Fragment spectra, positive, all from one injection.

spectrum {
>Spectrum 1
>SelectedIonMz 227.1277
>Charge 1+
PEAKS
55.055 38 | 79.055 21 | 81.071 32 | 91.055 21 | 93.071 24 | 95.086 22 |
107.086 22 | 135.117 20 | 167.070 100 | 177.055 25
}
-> Likely formula C12H18O4 ([M+H]+, ion C12H19O4+). Estimated probability 0.95. Collision energy 27.5.
Assigned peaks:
  55.055: C4H7+
  79.055: C6H7+
  81.071: C6H9+
  91.055: C7H7+
  93.071: C7H9+
  95.086: C7H11+
  107.086: C8H11+
  135.117: C10H15+
  167.070: C9H11O3+

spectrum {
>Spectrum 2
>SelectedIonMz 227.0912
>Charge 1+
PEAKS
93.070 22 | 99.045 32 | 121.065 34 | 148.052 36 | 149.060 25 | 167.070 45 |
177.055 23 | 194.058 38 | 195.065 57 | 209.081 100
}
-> Likely formula C11H14O5 ([M+H]+, ion C11H15O5+). Estimated probability 0.93. Collision energy 27.5.
Assigned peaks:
  93.070: C7H9+
  99.045: C5H7O2+
  121.065: C8H9O+
  148.052: C9H8O2+•
  149.060: C9H9O2+
  167.070: C9H11O3+
  177.055: C10H9O3+
  194.058: C10H10O4+•
  195.065: C10H11O4+
  209.081: C11H13O4+

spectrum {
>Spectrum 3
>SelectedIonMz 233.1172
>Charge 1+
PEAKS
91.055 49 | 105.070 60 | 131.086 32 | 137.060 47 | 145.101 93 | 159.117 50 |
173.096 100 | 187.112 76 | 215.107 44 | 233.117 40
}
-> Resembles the [M+H]+ spectrum of Leucodin (CC1=C2C(=O)CC(C)=C2C2OC(=O)C(C)C2CC1, m/z 247.1329); the precursor differs by -CH2. Likely C14H16O3, observed as [M+H]+. Probably one CH2 fewer (demethylated form or lower homolog); the site is not known. The scaffold is a hypothesis. Collision energy 27.5.
Assigned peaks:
  91.055: C7H7+
  105.070: C8H9+
  131.086: C10H11+
  145.101: C11H13+
  159.117: C12H15+
  173.096: C12H13O+
  187.112: C13H15O+
  215.107: C14H15O2+
  233.117: C14H17O3+ precursor

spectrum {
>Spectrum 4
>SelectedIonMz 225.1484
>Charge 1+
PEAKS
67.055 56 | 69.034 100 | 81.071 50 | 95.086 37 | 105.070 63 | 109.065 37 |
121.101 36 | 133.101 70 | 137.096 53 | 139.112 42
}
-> Likely formula C13H20O3 ([M+H]+, ion C13H21O3+). Estimated probability 0.99. Collision energy 27.5.
Assigned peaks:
  67.055: C5H7+
  69.034: C4H5O+
  81.071: C6H9+
  95.086: C7H11+
  105.070: C8H9+
  109.065: C7H9O+
  121.101: C9H13+
  133.101: C10H13+
  137.096: C9H13O+
  139.112: C9H15O+

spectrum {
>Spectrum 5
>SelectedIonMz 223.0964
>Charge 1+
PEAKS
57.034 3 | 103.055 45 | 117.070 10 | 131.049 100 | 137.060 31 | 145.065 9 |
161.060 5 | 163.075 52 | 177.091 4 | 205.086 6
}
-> Ion formula C12H15O4+; adduct and structure open. Estimated probability 1.00. Collision energy 27.5.
Assigned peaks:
  103.055: C8H7+
  117.070: C9H9+
  131.049: C9H7O+
  137.060: C8H9O2+
  145.065: C10H9O+
  161.060: C10H9O2+
  163.075: C10H11O2+
  205.086: C12H13O3+

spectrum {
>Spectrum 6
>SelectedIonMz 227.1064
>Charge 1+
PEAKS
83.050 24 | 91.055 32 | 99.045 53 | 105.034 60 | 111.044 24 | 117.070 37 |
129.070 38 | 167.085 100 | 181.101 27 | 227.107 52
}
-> Ion formula C15H15O2+; adduct and structure open. Estimated probability 0.99. Collision energy 27.5.
Assigned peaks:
  83.050: C5H7O+
  91.055: C7H7+
  99.045: C5H7O2+
  105.034: C7H5O+
  111.044: C6H7O2+
  117.070: C9H9+
  129.070: C10H9+
  167.085: C13H11+
  181.101: C14H13+
  227.107: C15H15O2+ precursor

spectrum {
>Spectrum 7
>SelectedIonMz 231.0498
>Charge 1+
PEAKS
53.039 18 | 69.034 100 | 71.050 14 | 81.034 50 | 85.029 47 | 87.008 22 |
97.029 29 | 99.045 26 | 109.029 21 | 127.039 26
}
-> Ion formula C9H11O7+; adduct and structure open. Estimated probability 0.99. Collision energy 27.5.
Possible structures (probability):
  0.44 O=C(O)CC(=O)OCC1OC(O)C(O)C(O)C1O as [M+H-2H2O]+
  0.05 O=C1CC(=O)OC2C(O)C(O)OC(CO1)C2O as [M+H-H2O]+
  0.51 none of these
Assigned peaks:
  53.039: C4H5+
  69.034: C4H5O+
  71.050: C4H7O+
  81.034: C5H5O+
  85.029: C4H5O2+
  87.008: C3H3O3+
  97.029: C5H5O2+
  99.045: C5H7O2+
  109.029: C6H5O2+
  127.039: C6H7O3+

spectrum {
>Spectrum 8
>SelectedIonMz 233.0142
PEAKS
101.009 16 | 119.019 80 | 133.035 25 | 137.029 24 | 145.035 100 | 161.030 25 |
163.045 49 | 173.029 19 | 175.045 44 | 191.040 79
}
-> No annotation. Collision energy 27.5.

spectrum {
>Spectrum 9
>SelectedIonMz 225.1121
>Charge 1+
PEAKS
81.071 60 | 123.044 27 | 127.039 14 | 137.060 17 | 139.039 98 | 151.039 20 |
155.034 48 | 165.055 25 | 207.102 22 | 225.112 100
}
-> Likely formula C12H16O4 ([M+H]+, ion C12H17O4+). Likely class: Organooxygen compounds. Estimated probability 0.99. Collision energy 27.5.
Possible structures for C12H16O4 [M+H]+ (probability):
  0.06 Pogostone, Cc1cc(O)c(C(=O)CCC(C)C)c(=O)o1
  0.06 2,4,6-trihydroxyphenylhexan-1-one, CCCCCC(=O)c1c(O)cc(O)cc1O
  0.88 none of these
Assigned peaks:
  81.071: C6H9+
  123.044: C7H7O2+
  127.039: C6H7O3+
  137.060: C8H9O2+
  139.039: C7H7O3+
  151.039: C8H7O3+
  155.034: C7H7O4+
  165.055: C9H9O3+
  207.102: C12H15O3+
  225.112: C12H17O4+ precursor

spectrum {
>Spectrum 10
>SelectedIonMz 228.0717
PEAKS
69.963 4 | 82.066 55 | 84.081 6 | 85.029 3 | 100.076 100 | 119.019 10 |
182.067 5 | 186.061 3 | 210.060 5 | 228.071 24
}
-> No annotation. Collision energy 27.5.

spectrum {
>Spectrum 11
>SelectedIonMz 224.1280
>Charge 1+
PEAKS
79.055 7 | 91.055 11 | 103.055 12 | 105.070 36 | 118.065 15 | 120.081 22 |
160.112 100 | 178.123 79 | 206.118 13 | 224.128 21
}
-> Ion formula C12H18NO3+; adduct and structure open. Likely class: Carboxylic acids and derivatives. Estimated probability 1.00. Collision energy 27.5.
Assigned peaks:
  79.055: C6H7+
  91.055: C7H7+
  103.055: C8H7+
  105.070: C8H9+
  118.065: C8H8N+
  120.081: C8H10N+
  160.112: C11H14N+
  178.123: C11H16NO+
  206.118: C12H16NO2+
  224.128: C12H18NO3+ precursor

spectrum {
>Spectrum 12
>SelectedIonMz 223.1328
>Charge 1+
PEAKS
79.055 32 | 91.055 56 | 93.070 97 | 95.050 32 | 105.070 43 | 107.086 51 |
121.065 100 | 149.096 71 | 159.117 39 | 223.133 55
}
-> Ion formula C13H19O3+; adduct and structure open. Estimated probability 1.00. Collision energy 27.5.
Assigned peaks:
  79.055: C6H7+
  91.055: C7H7+
  93.070: C7H9+
  95.050: C6H7O+
  105.070: C8H9+
  107.086: C8H11+
  121.065: C8H9O+
  149.096: C10H13O+
  159.117: C12H15+
  223.133: C13H19O3+ precursor

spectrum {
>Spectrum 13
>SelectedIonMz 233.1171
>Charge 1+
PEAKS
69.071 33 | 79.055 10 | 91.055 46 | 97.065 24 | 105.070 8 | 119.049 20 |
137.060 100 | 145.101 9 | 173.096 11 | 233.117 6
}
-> Ion formula C14H17O3+; adduct and structure open. Estimated probability 1.00. Collision energy 27.5.
Assigned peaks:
  69.071: C5H9+
  79.055: C6H7+
  91.055: C7H7+
  97.065: C6H9O+
  105.070: C8H9+
  119.049: C8H7O+
  137.060: C8H9O2+
  145.101: C11H13+
  173.096: C12H13O+
  233.117: C14H17O3+ precursor

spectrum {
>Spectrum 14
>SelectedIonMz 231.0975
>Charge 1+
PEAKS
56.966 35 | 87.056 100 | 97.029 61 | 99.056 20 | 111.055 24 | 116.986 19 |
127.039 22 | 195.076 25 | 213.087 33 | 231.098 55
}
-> Ion formula C9H15N2O5+; adduct and structure open. Estimated probability 0.99. Collision energy 27.5.
Possible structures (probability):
  0.13 OCC1OC(O)C(NC2=NCCO2)C(O)C1O as [M+H-H2O]+ (in silico)
  0.09 NC(=O)CC=NC1OC2(CO)COC1C2O as [M+H]+
  0.05 OCC1OC(NC2=NCCO2)C(O)C(O)C1O as [M+H-H2O]+
  0.73 none of these
Assigned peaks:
  87.056: C3H7N2O+
  97.029: C5H5O2+
  99.056: C4H7N2O+
  111.055: C5H7N2O+
  127.039: C6H7O3+
  195.076: C9H11N2O3+
  213.087: C9H13N2O4+
  231.098: C9H15N2O5+ precursor

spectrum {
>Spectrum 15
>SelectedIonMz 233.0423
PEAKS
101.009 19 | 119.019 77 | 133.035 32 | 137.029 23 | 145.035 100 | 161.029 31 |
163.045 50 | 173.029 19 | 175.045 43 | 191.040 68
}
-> No confident match or formula. Collision energy 27.5.

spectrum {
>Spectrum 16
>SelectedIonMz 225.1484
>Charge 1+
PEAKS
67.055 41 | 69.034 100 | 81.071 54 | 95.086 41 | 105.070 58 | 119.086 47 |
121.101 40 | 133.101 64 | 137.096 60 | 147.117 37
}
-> Likely formula C13H20O3 ([M+H]+, ion C13H21O3+). Estimated probability 0.99. Collision energy 27.5.
Assigned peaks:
  67.055: C5H7+
  69.034: C4H5O+
  81.071: C6H9+
  95.086: C7H11+
  105.070: C8H9+
  119.086: C9H11+
  121.101: C9H13+
  133.101: C10H13+
  137.096: C9H13O+
  147.117: C11H15+

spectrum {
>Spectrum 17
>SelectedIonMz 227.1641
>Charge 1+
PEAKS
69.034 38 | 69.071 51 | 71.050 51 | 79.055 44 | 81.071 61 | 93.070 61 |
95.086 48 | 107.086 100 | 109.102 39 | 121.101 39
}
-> Likely formula C13H22O3 ([M+H]+, ion C13H23O3+). Estimated probability 0.93. Collision energy 27.5.
Assigned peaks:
  69.034: C4H5O+
  69.071: C5H9+
  71.050: C4H7O+
  79.055: C6H7+
  81.071: C6H9+
  93.070: C7H9+
  95.086: C7H11+
  107.086: C8H11+
  109.102: C8H13+
  121.101: C9H13+

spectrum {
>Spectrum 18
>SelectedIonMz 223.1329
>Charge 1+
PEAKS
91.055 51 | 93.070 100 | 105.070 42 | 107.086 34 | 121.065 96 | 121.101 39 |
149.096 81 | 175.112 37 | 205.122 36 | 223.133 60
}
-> Ion formula C13H19O3+; adduct and structure open. Estimated probability 1.00. Collision energy 27.5.
Assigned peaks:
  91.055: C7H7+
  93.070: C7H9+
  105.070: C8H9+
  107.086: C8H11+
  121.065: C8H9O+
  121.101: C9H13+
  149.096: C10H13O+
  175.112: C12H15O+
  205.122: C13H17O2+
  223.133: C13H19O3+ precursor

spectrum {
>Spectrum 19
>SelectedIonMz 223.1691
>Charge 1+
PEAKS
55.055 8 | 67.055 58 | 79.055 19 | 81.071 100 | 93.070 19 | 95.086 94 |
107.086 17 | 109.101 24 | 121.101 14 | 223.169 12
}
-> Ion formula C14H23O2+; adduct and structure open. Estimated probability 1.00. Collision energy 27.5.
Assigned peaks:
  55.055: C4H7+
  67.055: C5H7+
  79.055: C6H7+
  81.071: C6H9+
  93.070: C7H9+
  95.086: C7H11+
  107.086: C8H11+
  109.101: C8H13+
  121.101: C9H13+
  223.169: C14H23O2+ precursor

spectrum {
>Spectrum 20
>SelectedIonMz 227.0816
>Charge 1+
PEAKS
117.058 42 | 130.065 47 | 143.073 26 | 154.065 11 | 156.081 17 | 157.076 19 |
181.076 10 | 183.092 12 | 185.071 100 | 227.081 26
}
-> Likely formula C13H10N2O2 ([M+H]+, ion C13H11N2O2+). Estimated probability 0.82. Collision energy 27.5.
Assigned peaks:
  117.058: C8H7N+•
  130.065: C9H8N+
  143.073: C10H9N+•
  154.065: C11H8N+
  156.081: C11H10N+
  157.076: C10H9N2+
  181.076: C12H9N2+
  183.092: C12H11N2+
  185.071: C11H9N2O+
  227.081: C13H11N2O2+ precursor

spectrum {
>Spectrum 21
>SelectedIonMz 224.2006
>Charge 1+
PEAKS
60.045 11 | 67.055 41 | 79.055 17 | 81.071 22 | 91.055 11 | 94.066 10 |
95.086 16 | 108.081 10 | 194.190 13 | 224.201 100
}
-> Ion formula C14H26NO+; adduct and structure open. Estimated probability 1.00. Collision energy 27.5.
Assigned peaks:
  60.045: C2H6NO+
  67.055: C5H7+
  79.055: C6H7+
  81.071: C6H9+
  91.055: C7H7+
  94.066: C6H8N+
  95.086: C7H11+
  108.081: C7H10N+
  194.190: C13H24N+
  224.201: C14H26NO+ precursor

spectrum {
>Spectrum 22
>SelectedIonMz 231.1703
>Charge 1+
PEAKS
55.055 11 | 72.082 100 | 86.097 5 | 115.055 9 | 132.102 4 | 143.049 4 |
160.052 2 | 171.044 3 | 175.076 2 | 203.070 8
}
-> Likely formula C11H22N2O3 ([M+H]+, ion C11H23N2O3+). Estimated probability 0.97. Collision energy 27.5.
Possible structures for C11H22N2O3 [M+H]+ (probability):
  0.08 Valylleucine, CC(C)CC(NC(=O)C(N)C(C)C)C(=O)O
  0.05 ValylIsoleucine, CCC(C)C(NC(=O)C(N)C(C)C)C(=O)O
  0.87 none of these
Assigned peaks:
  55.055: C4H7+
  72.082: C4H10N+
  86.097: C5H12N+
  115.055: C9H7+

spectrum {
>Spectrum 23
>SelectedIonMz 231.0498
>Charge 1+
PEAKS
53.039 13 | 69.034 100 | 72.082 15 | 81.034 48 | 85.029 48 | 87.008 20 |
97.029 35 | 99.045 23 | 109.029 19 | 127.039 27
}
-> Ion formula C9H11O7+; adduct and structure open. Estimated probability 0.99. Collision energy 27.5.
Possible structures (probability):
  0.44 O=C(O)CC(=O)OCC1OC(O)C(O)C(O)C1O as [M+H-2H2O]+
  0.05 O=C1CC(=O)OC2C(O)C(O)OC(CO1)C2O as [M+H-H2O]+
  0.51 none of these
Assigned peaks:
  53.039: C4H5+
  69.034: C4H5O+
  81.034: C5H5O+
  85.029: C4H5O2+
  87.008: C3H3O3+
  97.029: C5H5O2+
  99.045: C5H7O2+
  109.029: C6H5O2+
  127.039: C6H7O3+

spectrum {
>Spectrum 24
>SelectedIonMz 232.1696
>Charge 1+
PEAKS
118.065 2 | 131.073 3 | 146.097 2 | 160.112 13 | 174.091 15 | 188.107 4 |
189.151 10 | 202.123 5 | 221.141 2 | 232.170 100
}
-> Ion formula C15H22NO+; adduct and structure open. Estimated probability 0.99. Collision energy 27.5.
Assigned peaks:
  118.065: C8H8N+
  131.073: C9H9N+•
  146.097: C10H12N+
  160.112: C11H14N+
  174.091: C11H12NO+
  188.107: C12H14NO+
  189.151: C13H19N+•
  202.123: C13H16NO+
  232.170: C15H22NO+ precursor

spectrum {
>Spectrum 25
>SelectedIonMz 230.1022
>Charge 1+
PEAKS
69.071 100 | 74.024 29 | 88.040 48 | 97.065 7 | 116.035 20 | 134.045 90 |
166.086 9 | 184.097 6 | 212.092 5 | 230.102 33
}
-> Likely formula C10H15NO5 ([M+H]+, ion C10H16NO5+). Likely class: Carboxylic acids and derivatives. Estimated probability 0.92. Collision energy 27.5.
Possible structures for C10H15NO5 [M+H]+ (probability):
  0.12 2-(cyclopentanecarbonylamino)butanedioic acid, O=C(O)CC(NC(=O)C1CCCC1)C(=O)O
  0.11 CCCC=CC(=O)NC(CC(=O)O)C(=O)O (in silico)
  0.77 none of these
Assigned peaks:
  69.071: C5H9+
  74.024: C2H4NO2+
  88.040: C3H6NO2+
  97.065: C6H9O+
  116.035: C4H6NO3+
  134.045: C4H8NO4+
  166.086: C9H12NO2+
  184.097: C9H14NO3+
  212.092: C10H14NO4+
  230.102: C10H16NO5+ precursor

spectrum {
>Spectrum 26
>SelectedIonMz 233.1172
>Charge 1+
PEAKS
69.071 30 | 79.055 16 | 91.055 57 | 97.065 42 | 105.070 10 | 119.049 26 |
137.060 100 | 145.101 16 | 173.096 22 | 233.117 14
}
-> Ion formula C14H17O3+; adduct and structure open. Estimated probability 1.00. Collision energy 27.5.
Assigned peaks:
  69.071: C5H9+
  79.055: C6H7+
  91.055: C7H7+
  97.065: C6H9O+
  105.070: C8H9+
  119.049: C8H7O+
  137.060: C8H9O2+
  145.101: C11H13+
  173.096: C12H13O+
  233.117: C14H17O3+ precursor

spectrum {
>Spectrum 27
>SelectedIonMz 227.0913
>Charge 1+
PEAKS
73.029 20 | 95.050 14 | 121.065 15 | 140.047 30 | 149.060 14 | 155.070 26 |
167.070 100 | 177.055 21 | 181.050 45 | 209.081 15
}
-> Likely formula C11H14O5 ([M+H]+, ion C11H15O5+). Estimated probability 0.95. Collision energy 27.5.
Possible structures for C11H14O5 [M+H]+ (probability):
  0.19 COc1cc(C(=O)CCO)cc(OC)c1O
  0.81 none of these
Assigned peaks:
  73.029: C3H5O2+
  95.050: C6H7O+
  121.065: C8H9O+
  140.047: C7H8O3+•
  149.060: C9H9O2+
  155.070: C8H11O3+
  167.070: C9H11O3+
  177.055: C10H9O3+
  181.050: C9H9O4+
  209.081: C11H13O4+

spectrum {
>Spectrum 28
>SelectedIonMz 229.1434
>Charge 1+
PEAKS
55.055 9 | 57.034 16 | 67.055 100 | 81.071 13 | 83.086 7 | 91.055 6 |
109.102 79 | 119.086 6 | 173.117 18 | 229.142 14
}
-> Likely formula C12H20O4 ([M+H]+, ion C12H21O4+). Estimated probability 0.95. Collision energy 27.5.
Assigned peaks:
  55.055: C4H7+
  57.034: C3H5O+
  67.055: C5H7+
  81.071: C6H9+
  83.086: C6H11+
  91.055: C7H7+
  109.102: C8H13+
  119.086: C9H11+
  173.117: C9H17O3+
  229.142: C12H21O4+ precursor

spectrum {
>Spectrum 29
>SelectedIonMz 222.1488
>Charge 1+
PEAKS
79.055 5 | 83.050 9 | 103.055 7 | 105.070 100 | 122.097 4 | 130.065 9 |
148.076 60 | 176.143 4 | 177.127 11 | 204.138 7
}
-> Ion formula C13H20NO2+; adduct and structure open. Estimated probability 1.00. Collision energy 27.5.
Assigned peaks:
  79.055: C6H7+
  83.050: C5H7O+
  103.055: C8H7+
  105.070: C8H9+
  122.097: C8H12N+
  148.076: C9H10NO+
  177.127: C12H17O+
  204.138: C13H18NO+

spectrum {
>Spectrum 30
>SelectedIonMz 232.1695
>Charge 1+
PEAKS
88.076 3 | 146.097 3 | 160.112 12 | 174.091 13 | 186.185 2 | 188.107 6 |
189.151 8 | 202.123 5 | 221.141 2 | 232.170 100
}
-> Ion formula C15H22NO+; adduct and structure open. Estimated probability 0.99. Collision energy 27.5.
Assigned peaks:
  88.076: C4H10NO+
  146.097: C10H12N+
  160.112: C11H14N+
  174.091: C11H12NO+
  188.107: C12H14NO+
  189.151: C13H19N+•
  202.123: C13H16NO+
  232.170: C15H22NO+ precursor

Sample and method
Species named by the depositors: Indigofera bungeana
MS platform: Q Exactive
Project: Reference metabolome of Indigofera bungeana, several tissues, redundant spectra removed
